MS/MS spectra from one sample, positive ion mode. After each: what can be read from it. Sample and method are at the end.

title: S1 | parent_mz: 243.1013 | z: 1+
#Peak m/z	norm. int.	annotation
91.054	5	C7H7+
105.070	3
107.049	5	C7H7O+
119.049	54	C8H7O+
121.065	6	C8H9O+
123.044	4	C7H7O2+
133.065	5	C9H9O+
145.065	4	C10H9O+ (loss of C5H6O2)
147.080	5	C10H11O+ (loss of C5H4O2)
149.060	18	C9H9O2+ (loss of C6H6O)
165.069	6	C13H9+ (loss of C2H6O3)
183.080	70	C13H11O+ (loss of C2H4O2)
187.001	4
193.064	6	C14H9O+ (loss of CH6O2)
197.096	9	C14H13O+ (loss of CH2O2)
211.075	100	C14H11O2+ (loss of CH4O)
225.090	6	C15H13O2+ (loss of H2O)
243.101	93	C15H15O3+ (precursor)
END
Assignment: Composition C15H15O3+; not identified further. Likely class: Stilbenes. Eluted at 385 s.

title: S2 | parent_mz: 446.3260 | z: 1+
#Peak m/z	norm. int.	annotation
253.195	4	C19H25+
271.205	14	C19H27O+
381.278	9	C26H37O2+ (loss of CH7NO2)
399.289	4	C26H39O3+ (loss of CH5NO)
428.315	100	C27H42NO3+ (loss of H2O)
446.326	96	C27H44NO4+ (precursor)
END
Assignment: Composition C27H44NO4+; not identified further. Likely class: Steroids and steroid derivatives. Eluted at 387 s.

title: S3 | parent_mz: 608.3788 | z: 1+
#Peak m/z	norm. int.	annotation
128.070	4
156.102	3
157.101	2
253.194	18	C19H25+
271.205	6	C19H27O+
433.258	4	C25H37O6+
543.330	8	C32H47O7+ (loss of CH7NO2)
561.342	2
572.362	2
590.367	100	C33H52NO8+ (loss of H2O)
608.378	91	C33H54NO9+ (precursor)
END
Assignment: Likely formula C33H53NO9 ([M+H]+, ion C33H54NO9+). Likely class: Steroids and steroid derivatives. Eluted at 398 s.
Ranked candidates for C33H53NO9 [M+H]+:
- CC1C2C(CC3C4CC=C5CC(OC6OC(CO)C(O)C(O)C6O)CCC5(C)C4CCC32C)OC12NCC(CO)CC2O (in silico), p=0.14
- CC1C2NCC(CO)CC2(O)OC2CC3C4CC=C5CC(OC6OC(CO)C(O)C(O)C6O)CCC5(C)C4CCC3(C)C21 (in silico), p=0.03
- other, p=0.83

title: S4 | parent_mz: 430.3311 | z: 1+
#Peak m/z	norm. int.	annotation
253.195	4
271.205	15	C19H27O+
383.296	3
412.320	100	C27H42NO2+ (loss of H2O)
413.305	5	C27H41O3+ (loss of NH3)
430.331	64	C27H44NO3+ (precursor)
END
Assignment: Composition C27H44NO3+; not identified further. Likely class: Steroids and steroid derivatives. Eluted at 400 s.

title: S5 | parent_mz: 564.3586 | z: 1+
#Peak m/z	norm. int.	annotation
87.044	8	C4H7O2+
89.060	100	C4H9O2+
107.070	3
131.070	6	C6H11O3+
133.086	60	C6H13O3+
177.112	17	C8H17O4+
283.175	2
309.190	2	C14H29O7+
547.331	41	C24H51O13+ (loss of NH3)
564.359	27	C24H54NO13+ (precursor)
END
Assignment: dodecaethylene glycol, C24H50O13, [M+NH4]+, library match (level 2). SMILES O(CCOCCOCCOCCOCCOCCO)CCOCCOCCOCCOCCOCCO. (Organic oxygen compounds / Organooxygen compounds). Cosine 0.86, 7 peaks. Eluted at 405 s.

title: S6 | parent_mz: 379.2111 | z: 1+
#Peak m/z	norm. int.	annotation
71.050	21	C4H7O+
105.070	10	C8H9+
143.106	14	C8H15O2+
175.148	10	C13H19+
181.049	16	C9H9O4+
201.164	10	C15H21+
207.064	23	C11H11O4+
227.143	18	C16H19O+
245.154	22	C16H21O2+
255.137	11
263.164	12	C16H23O3+
297.183	19
315.194	37	C20H27O3+ (loss of CH2O2 + H2O)
325.178	12
329.008	11
343.188	43
361.200	49	C21H29O5+ (loss of H2O)
379.210	100	C21H31O6+ (precursor)
END
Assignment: Composition C21H31O6+; not identified further. Eluted at 409 s.

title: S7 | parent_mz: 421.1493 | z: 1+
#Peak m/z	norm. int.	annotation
67.902	8
153.054	93	C8H9O3+
167.034	34	C8H7O4+
167.070	23	C9H11O3+
181.049	6	C9H9O4+
187.075	5	C12H11O2+
207.064	19	C11H11O4+
219.065	70	C12H11O4+
221.081	48	C12H13O4+
231.064	6	C13H11O4+
237.075	24	C12H13O5+
249.075	23	C13H13O5+
341.101	6	C19H17O6+ (loss of C2H8O3)
353.100	9
373.128	16	C20H21O7+ (loss of CH4O2)
385.129	14	C21H21O7+ (loss of 2 H2O)
403.138	100	C21H23O8+ (loss of H2O)
421.147	14	C21H25O9+ (precursor)
END
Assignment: Likely formula C21H24O9 ([M+H]+, ion C21H25O9+). Likely class: Furanoid lignans. Eluted at 425 s.

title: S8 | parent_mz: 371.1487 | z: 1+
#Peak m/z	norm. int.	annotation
97.002	13
137.059	36	C8H9O2+
167.070	33	C9H11O3+
187.074	14
192.078	16	C11H12O3+•
209.153	24
217.085	37	C13H13O3+
247.096	22	C14H15O4+
261.090	12	C18H13O2+
277.085	12
293.117	16	C19H17O3+ (loss of C2H6O3)
300.098	53
301.106	18	C17H17O5+ (loss of C4H6O)
309.111	15	C19H17O4+ (loss of C2H6O2)
321.112	23	C20H17O4+ (loss of CH6O2)
341.140	32
353.138	72	C21H21O5+ (loss of H2O)
371.150	100	C21H23O6+ (precursor)
END
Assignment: Composition C21H23O6+; not identified further. Eluted at 437 s.
Ranked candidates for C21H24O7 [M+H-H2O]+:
- Medioresil, COc1cc(C2OCC3C(c4cc(OC)c(O)c(OC)c4)OCC23)ccc1O, p=0.17
- other, p=0.83

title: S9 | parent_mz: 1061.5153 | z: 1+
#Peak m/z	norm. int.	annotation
85.029	60	C4H5O2+
121.065	11	C8H9O+
127.039	6	C6H7O3+
129.055	34	C6H9O3+
147.065	11	C6H11O4+
165.090	8	C10H13O2+
179.106	11	C11H15O2+
211.148	6	C16H19+
213.163	30	C16H21+
297.222	7
393.277	24
411.288	87	C27H39O3+
429.299	17	C27H41O4+
573.342	7
591.353	12	C33H51O9+
881.451	45	C45H69O17+
899.461	51	C45H71O18+
1061.515	100	C51H81O23+ (precursor)
END
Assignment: Composition C51H81O23+; not identified further. Likely class: Steroids and steroid derivatives. Eluted at 446 s.

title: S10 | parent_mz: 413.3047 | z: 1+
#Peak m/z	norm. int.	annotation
85.065	26	C5H9O+
107.086	4
109.101	5	C8H13+
121.101	7	C9H13+
133.101	3
145.101	2
147.117	6	C11H15+
151.111	4
157.101	8	C12H13+
159.116	4
163.111	13	C11H15O+
171.117	3
175.112	3
181.122	3
253.194	33	C19H25+
271.205	100	C19H27O+
395.294	10	C27H39O2+ (loss of H2O)
413.304	70	C27H41O3+ (precursor)
END
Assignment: Composition C27H41O3+; not identified further. Likely class: Steroids and steroid derivatives. Possibly formed in the source. Eluted at 449 s.

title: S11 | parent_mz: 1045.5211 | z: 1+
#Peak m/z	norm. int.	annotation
85.029	100	C4H5O2+
109.065	10	C7H9O+
111.044	9	C6H7O2+
121.065	24	C8H9O+
129.054	61	C6H9O3+
147.065	15	C6H11O4+
165.091	19	C10H13O2+
179.106	19	C11H15O2+
211.148	10	C16H19+
213.163	63	C16H21+
231.173	9
297.220	10
375.267	13
393.278	37	C27H37O2+
411.288	50	C27H39O3+
865.456	74	C45H69O16+
883.467	27	C45H71O17+
1045.520	61	C51H81O22+ (precursor)
END
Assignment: Composition C51H81O22+; not identified further. Likely class: Steroids and steroid derivatives. Eluted at 453 s.

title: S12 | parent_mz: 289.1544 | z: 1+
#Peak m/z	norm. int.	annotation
88.040	77	C3H6NO2+
96.994	4
121.065	4	C8H9O+
130.065	7	C9H8N+
144.102	62	C7H14NO2+
186.127	56	C13H16N+
189.126	5
190.050	11	C10H8NO3+ (loss of C6H13N)
193.122	5	C12H17O2+ (loss of C4H4N2O)
207.139	4	C13H19O2+ (loss of C3H2N2O)
211.132	7	C12H19O3+ (loss of C4H2N2)
217.122	14	C14H17O2+ (loss of C2H4N2O)
235.132	17	C14H19O3+ (loss of C2H2N2)
243.149	80	C15H19N2O+ (loss of CH2O2)
253.143	23
271.143	44	C16H19N2O2+ (loss of H2O)
271.169	5
289.153	100	C16H21N2O3+ (precursor)
END
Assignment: Likely formula C16H20N2O3 ([M+H]+, ion C16H21N2O3+). Eluted at 454 s.
Ranked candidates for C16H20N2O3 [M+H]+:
- CC(C)CC(NCC(=O)c1c[nH]c2ccccc12)C(=O)O (in silico), p=0.17
- other, p=0.83

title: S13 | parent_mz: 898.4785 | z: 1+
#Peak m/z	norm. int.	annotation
63.021	3
71.050	10	C4H7O+
85.029	31	C4H5O2+
124.111	3	C8H14N+
126.128	7	C8H16N+
129.054	12	C6H9O3+
133.101	6	C10H13+
267.174	11	C19H23O+
285.184	21	C19H25O2+
410.306	8	C27H40NO2+
422.388	3
428.315	32	C27H42NO3+
880.465	11
898.477	100	C45H72NO17+ (precursor)
END
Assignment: Likely formula C45H71NO17 ([M+H]+, ion C45H72NO17+). Likely class: Steroids and steroid derivatives. Eluted at 457 s.
Ranked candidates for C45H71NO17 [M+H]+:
- CC1CCC2(NC1)OC1CC3C4C(=O)C=C5CC(OC6OC(CO)C(O)C(OC7OC(CO)C(O)C(O)C7O)C6OC6OC(C)C(O)C(O)C6O)CCC5(C)C4CCC3(C)C1C2C (in silico), p=0.15
- other, p=0.85

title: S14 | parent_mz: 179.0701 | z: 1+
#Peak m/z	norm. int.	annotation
55.018	15	C3H3O+
91.054	2	C7H7+ benzyl/tropylium
102.948	2
105.070	4	C8H9+ (loss of C2H2O3)
119.049	11	C8H7O+ (loss of C2H4O2)
123.044	2	C7H7O2+ (loss of C3H4O)
133.065	12	C9H9O+ (loss of CH2O2)
140.951	2
147.044	75	C9H7O2+ coumaroyl acylium
151.075	2	C9H11O2+ (loss of CO)
155.974	11
161.059	48	C10H9O2+ (loss of H2O)
179.070	100	C10H11O3+ (precursor)
END
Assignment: Coniferyl aldehyde, C10H10O3, [M+H]+, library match (level 2). SMILES COc1cc(C=CC=O)ccc1O. Compound class: Benzenoids > Phenols. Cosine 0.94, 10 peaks. Eluted at 458 s.

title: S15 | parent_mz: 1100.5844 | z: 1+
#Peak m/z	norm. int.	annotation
85.029	16	C4H5O2+
113.096	8	C7H13O+
129.055	10	C6H9O3+
213.163	11	C16H21+
273.184	54	C18H25O2+
291.195	28	C18H27O3+
309.117	12	C12H21O9+
379.298	12
397.309	45	C27H41O2+
415.320	100	C27H43O3+
433.330	88	C27H45O4+
451.341	58	C27H47O5+
561.374	9
577.375	8
579.388	13
595.384	18
597.397	9
613.394	19	C33H57O10+
END
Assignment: Likely formula C51H86O24 ([M+NH4]+, ion C51H90NO24+). Likely class: Steroids and steroid derivatives. Eluted at 462 s.

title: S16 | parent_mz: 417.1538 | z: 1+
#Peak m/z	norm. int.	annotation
107.049	3	C7H7O+
167.070	33	C9H11O3+
173.060	3	C11H9O2+
181.049	43	C9H9O4+
187.075	5	C12H11O2+
195.065	4	C10H11O4+
201.054	4	C12H9O3+
205.085	6	C12H13O3+
219.100	4
233.080	36	C13H13O4+
235.096	4	C13H15O4+
245.080	5	C14H13O4+
263.091	13	C14H15O5+
355.117	3	C20H19O6+ (loss of C2H6O2)
367.116	6	C21H19O6+ (loss of CH6O2)
387.143	11	C21H23O7+ (loss of CH2O)
399.143	14	C22H23O7+ (loss of H2O)
417.154	100	C22H25O8+ (precursor)
END
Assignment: Composition C22H25O8+; not identified further. Eluted at 477 s.

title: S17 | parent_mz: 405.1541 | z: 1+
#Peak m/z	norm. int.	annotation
107.049	7	C7H7O+
137.060	29	C8H9O2+
151.039	12	C8H7O3+
157.064	11	C11H9O+
167.070	100	C9H11O3+
181.049	81	C9H9O4+
189.054	9	C11H9O3+
203.070	14	C12H11O3+
205.085	8	C12H13O3+
221.080	15
233.080	47	C13H13O4+
235.096	26	C13H15O4+
251.091	18	C13H15O5+
263.091	9	C14H15O5+
316.093	8
357.133	9	C20H21O6+ (loss of CH4O2)
387.143	63	C21H23O7+ (loss of H2O)
405.153	36	C21H25O8+ (precursor)
END
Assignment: Likely formula C21H24O8 ([M+H]+, ion C21H25O8+). Likely class: Furanoid lignans. Eluted at 480 s.
Ranked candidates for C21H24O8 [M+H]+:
- COc1cc(C2OCC(C(=O)c3cc(OC)c(O)c(OC)c3)C2CO)ccc1O, p=0.46
- other, p=0.54

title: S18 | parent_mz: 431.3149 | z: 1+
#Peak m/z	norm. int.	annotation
85.065	5	C5H9O+
107.086	4
109.101	4
113.060	7	C6H9O2+
121.101	6	C9H13+
133.101	3
147.117	4
157.101	7	C12H13+
159.117	4	C12H15+
175.112	3
234.086	3
253.195	35	C19H25+
271.205	100	C19H27O+
355.263	11	C24H35O2+ (loss of C3H8O2)
413.304	60	C27H41O3+ (loss of H2O)
431.315	71	C27H43O4+ (precursor)
END
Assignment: Composition C27H43O4+; not identified further. Likely class: Steroids and steroid derivatives. Possibly formed in the source. Eluted at 482 s.

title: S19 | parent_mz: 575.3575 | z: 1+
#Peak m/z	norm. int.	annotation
85.029	33	C4H5O2+
85.065	7	C5H9O+
97.029	10	C5H5O2+
99.081	7	C6H11O+
121.101	8	C9H13+
127.039	8	C6H7O3+
145.049	14	C6H9O4+
147.116	9	C11H15+
157.101	8	C12H13+
163.111	9	C11H15O+
251.178	7	C19H23+
253.194	23	C19H25+
271.205	25	C19H27O+
377.283	7	C27H37O+
395.294	17	C27H39O2+
397.308	13
413.304	100	C27H41O3+
575.358	75	C33H51O8+ (precursor)
END
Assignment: Composition C33H51O8+; not identified further. Eluted at 486 s.

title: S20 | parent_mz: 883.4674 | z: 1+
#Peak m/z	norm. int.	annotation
69.034	5	C4H5O+
71.050	25	C4H7O+
85.029	64	C4H5O2+
121.101	8	C9H13+
127.039	7	C6H7O3+
129.055	24	C6H9O3+
147.065	5	C6H11O4+
251.180	20	C19H23+
253.194	16	C19H25+
271.205	7	C19H27O+
377.282	13
395.293	33	C27H39O2+
413.305	26	C27H41O3+
557.342	6
575.360	15
705.416	9
721.414	56	C39H61O12+
883.467	100	C45H71O17+ (precursor)
END
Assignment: Composition C45H71O17+; not identified further. Likely class: Steroids and steroid derivatives. Eluted at 487 s.

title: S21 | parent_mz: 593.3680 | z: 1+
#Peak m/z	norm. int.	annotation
85.029	27	C4H5O2+
107.086	8	C8H11+
109.101	8	C8H13+
113.060	12	C6H9O2+
121.101	9	C9H13+
127.039	9	C6H7O3+
133.101	7	C10H13+
145.049	9	C6H9O4+
147.116	12	C11H15+
157.101	18	C12H13+
253.195	100	C19H25+
271.205	96	C19H27O+
355.263	8	C24H35O2+
413.304	34	C27H41O3+
431.315	78	C27H43O4+
433.256	22
575.357	54	C33H51O8+ (loss of H2O)
593.368	62	C33H53O9+ (precursor)
END
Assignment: Composition C33H53O9+; not identified further. Likely class: Steroids and steroid derivatives. Eluted at 492 s.

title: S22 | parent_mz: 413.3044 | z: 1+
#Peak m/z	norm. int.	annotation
67.931	4
85.065	15	C5H9O+
107.086	4	C8H11+
109.101	6	C8H13+
113.060	5	C6H9O2+
121.101	5	C9H13+
133.101	4	C10H13+
145.101	4	C11H13+
147.117	6	C11H15+
157.101	9	C12H13+
159.117	4	C12H15+
163.111	4	C11H15O+
175.111	3	C12H15O+
253.195	76	C19H25+
271.205	70	C19H27O+
355.263	3
395.293	24	C27H39O2+ (loss of H2O)
413.304	100	C27H41O3+ (precursor)
END
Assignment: Composition C27H41O3+; not identified further. Likely class: Steroids and steroid derivatives. Possibly an in-source product of S21. Eluted at 492 s.

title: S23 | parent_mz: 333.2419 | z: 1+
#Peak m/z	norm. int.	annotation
85.065	11	C5H9O+
133.101	7	C10H13+
145.101	5	C11H13+
147.117	4	C11H15+
157.101	5	C12H13+
159.116	19	C12H15+
197.132	4
201.127	6	C14H17O+
209.132	5
213.164	6	C16H21+
223.148	8
239.179	5	C18H23+ (loss of C3H10O3)
253.195	7	C19H25+ (loss of C2H8O3)
255.174	9	C18H23O+ (loss of C3H10O2)
279.210	39	C21H27+ (loss of 3 H2O)
297.221	100	C21H29O+ (loss of 2 H2O)
315.231	26	C21H31O2+ (loss of H2O)
333.241	56	C21H33O3+ (precursor)
END
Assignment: Composition C21H33O3+; not identified further. Likely class: Steroids and steroid derivatives. Eluted at 501 s.

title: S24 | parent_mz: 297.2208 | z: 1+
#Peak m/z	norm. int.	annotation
67.914	3
81.070	3	C6H9+
85.065	5	C5H9O+
145.101	4	C11H13+
147.117	5	C11H15+
157.101	4	C12H13+
159.116	9	C12H15+
173.132	3	C13H17+
185.132	3	C14H17+
197.132	3	C15H17+
201.127	3	C14H17O+ (loss of C7H12)
209.132	3	C16H17+ (loss of C5H12O)
213.163	3	C16H21+ (loss of C5H8O)
215.142	3	C15H19O+ (loss of C6H10)
223.148	5	C17H19+ (loss of C4H10O)
253.195	5	C19H25+ (loss of C2H4O)
279.210	22	C21H27+ (loss of H2O)
297.221	100	C21H29O+ (precursor)
END
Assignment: Composition C21H29O+; not identified further. Likely class: Steroids and steroid derivatives. Co-elutes with S23, which gives this ion as a fragment: possibly formed in the source. Eluted at 502 s.

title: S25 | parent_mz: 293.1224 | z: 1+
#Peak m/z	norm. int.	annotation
69.034	5	C4H5O+
71.050	23	C4H7O+
75.045	11	C3H7O2+
83.050	11	C5H7O+
85.029	100	C4H5O2+
95.049	6	C6H7O+
111.044	22	C6H7O2+
113.060	6	C6H9O2+
129.055	61	C6H9O3+
147.065	31	C6H11O4+
153.054	23	C8H9O3+
171.065	16	C8H11O4+
201.076	12	C9H13O5+ (loss of C3H8O3)
213.076	8	C10H13O5+ (loss of C2H8O3)
239.091	25	C12H15O5+ (loss of 3 H2O)
257.101	13	C12H17O6+ (loss of 2 H2O)
275.112	24	C12H19O7+ (loss of H2O)
293.122	30	C12H21O8+ (precursor)
END
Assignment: Composition C12H21O8+; not identified further. Eluted at 507 s.

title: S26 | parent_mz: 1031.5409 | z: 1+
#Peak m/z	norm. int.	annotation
85.027	14
115.074	3
129.053	12
147.065	7	C6H11O4+
167.106	6	C10H15O2+
239.090	3	C12H15O5+
253.195	12	C19H25+
257.101	3
271.205	14	C19H27O+
293.123	8	C12H21O8+
309.117	4	C12H21O9+
397.310	10	C27H41O2+
415.320	38	C27H43O3+
577.372	10	C33H53O8+
723.428	6
725.374	7	C37H57O14+
869.487	71	C45H73O16+
1031.540	100	C51H83O21+ (precursor)
END
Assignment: Composition C51H83O21+; not identified further. Likely class: Steroids and steroid derivatives. Eluted at 511 s.

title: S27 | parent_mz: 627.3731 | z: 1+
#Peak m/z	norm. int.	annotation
85.029	4	C4H5O2+
97.002	3
251.179	4	C19H23+
269.190	36	C19H25O+
287.201	11	C19H27O2+
305.211	32	C19H29O3+
389.268	7	C24H37O4+
411.289	2
429.300	4
447.309	27	C27H43O5+
465.320	100	C27H45O6+
609.360	4
627.369	5	C33H55O11+ (precursor)
END
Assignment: Likely formula C33H54O11 ([M+H]+, ion C33H55O11+). Likely class: Steroids and steroid derivatives. Eluted at 512 s.

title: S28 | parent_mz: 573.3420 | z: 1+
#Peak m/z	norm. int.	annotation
85.029	8	C4H5O2+
113.060	3
127.039	3
157.101	3
167.107	2
197.132	2
251.179	100	C19H23+
335.236	6	C24H31O+
375.269	2
393.279	23	C27H37O2+
411.288	59	C27H39O3+
573.340	3	C33H49O8+ (precursor)
END
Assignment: Composition C33H49O8+; not identified further. Eluted at 519 s.

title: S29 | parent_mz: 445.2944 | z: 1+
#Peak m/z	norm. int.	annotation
133.101	9	C10H13+
143.106	2
267.173	3
285.184	100	C19H25O2+
315.232	2
369.242	4	C24H33O3+ (loss of C3H8O2)
409.272	3
427.284	28	C27H39O4+ (loss of H2O)
445.294	59	C27H41O5+ (precursor)
END
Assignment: Composition C27H41O5+; not identified further. Likely class: Steroids and steroid derivatives. Eluted at 520 s.

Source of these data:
Organism or sample type: Solanum argenteum
Acquired on: Q Exactive Plus
Preparation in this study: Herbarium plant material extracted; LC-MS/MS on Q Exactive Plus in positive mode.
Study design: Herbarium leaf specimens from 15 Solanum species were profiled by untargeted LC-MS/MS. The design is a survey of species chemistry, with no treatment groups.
Method: positive mode, Q Exactive Plus
Material: herbarium plant specimen
Project: RFA Herbarium Solanum samples 2018
Tags: Solanum, Herbarium
